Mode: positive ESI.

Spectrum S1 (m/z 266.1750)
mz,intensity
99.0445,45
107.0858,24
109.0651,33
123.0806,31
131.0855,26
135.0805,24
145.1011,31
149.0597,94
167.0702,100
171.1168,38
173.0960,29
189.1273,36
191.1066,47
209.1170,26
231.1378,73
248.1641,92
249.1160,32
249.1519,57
Composition C15H24NO3+; not identified further. RT 180 s.
Peak assignments: 248.1641 = C15H22NO2+; 231.1378 = C15H19O2+; 209.1170 = C12H17O3+; 191.1066 = C12H15O2+; 189.1273 = C13H17O+; 173.0960 = C12H13O+; 171.1168 = C13H15+; 167.0702 = C9H11O3+; 149.0597 = C9H9O2+; 145.1011 = C11H13+; 131.0855 = C10H11+; 109.0651 = C7H9O+; 107.0858 = C8H11+; 99.0445 = C5H7O2+

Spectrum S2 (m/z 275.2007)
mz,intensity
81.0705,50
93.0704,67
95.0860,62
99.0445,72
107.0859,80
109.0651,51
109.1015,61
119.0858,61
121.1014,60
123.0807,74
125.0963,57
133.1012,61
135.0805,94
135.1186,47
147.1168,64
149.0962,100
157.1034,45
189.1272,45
Not annotated. RT 183 s.

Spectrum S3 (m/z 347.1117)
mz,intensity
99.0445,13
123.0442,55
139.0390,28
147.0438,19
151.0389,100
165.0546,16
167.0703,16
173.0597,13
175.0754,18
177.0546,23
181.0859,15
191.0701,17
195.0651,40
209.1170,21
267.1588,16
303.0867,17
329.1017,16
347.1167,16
Likely formula C18H18O7 ([M+H]+, ion C18H19O7+). RT 139 s.
Peak assignments: 347.1167 = C18H19O7+ (precursor); 329.1017 = C18H17O6+; 303.0867 = C16H15O6+; 195.0651 = C10H11O4+; 191.0701 = C11H11O3+; 181.0859 = C10H13O3+; 177.0546 = C10H9O3+; 175.0754 = C11H11O2+; 173.0597 = C11H9O2+; 167.0703 = C9H11O3+; 165.0546 = C9H9O3+; 151.0389 = C8H7O3+; 147.0438 = C9H7O2+; 139.0390 = C7H7O3+; 123.0442 = C7H7O2+; 99.0445 = C5H7O2+

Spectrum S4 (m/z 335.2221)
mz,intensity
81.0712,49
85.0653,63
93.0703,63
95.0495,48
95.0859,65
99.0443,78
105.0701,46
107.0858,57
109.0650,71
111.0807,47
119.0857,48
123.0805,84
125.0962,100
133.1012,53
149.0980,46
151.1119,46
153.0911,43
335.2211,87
Composition C20H31O4+; not identified further. RT 202 s.
Peak assignments: 335.2211 = C20H31O4+ (precursor); 153.0911 = C9H13O2+; 151.1119 = C10H15O+; 119.0857 = C9H11+; 111.0807 = C7H11O+; 109.0650 = C7H9O+; 107.0858 = C8H11+; 105.0701 = C8H9+; 99.0443 = C5H7O2+; 95.0859 = C7H11+; 95.0495 = C6H7O+; 93.0703 = C7H9+; 85.0653 = C5H9O+

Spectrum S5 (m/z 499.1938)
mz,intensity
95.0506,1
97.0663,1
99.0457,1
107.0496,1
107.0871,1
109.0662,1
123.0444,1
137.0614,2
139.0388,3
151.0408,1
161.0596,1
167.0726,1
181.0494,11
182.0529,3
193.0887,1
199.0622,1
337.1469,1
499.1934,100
Likely formula C25H32O9 ([M+Na]+, ion C25H32NaO9+). This ion alone may not settle the call. RT 175 s.
Peak assignments: 499.1934 = C25H32NaO9+ (precursor); 181.0494 = C9H9O4+; 161.0596 = C10H9O2+; 139.0388 = C7H7O3+; 123.0444 = C7H7O2+; 107.0496 = C7H7O+

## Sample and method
Listed for the study as a whole: Homo sapiens, environmental samples
Mass spectrometer: Orbitrap (Q-Exactive)
Study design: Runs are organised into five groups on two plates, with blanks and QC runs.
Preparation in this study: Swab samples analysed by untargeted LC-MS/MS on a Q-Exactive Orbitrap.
Run details: material: swab
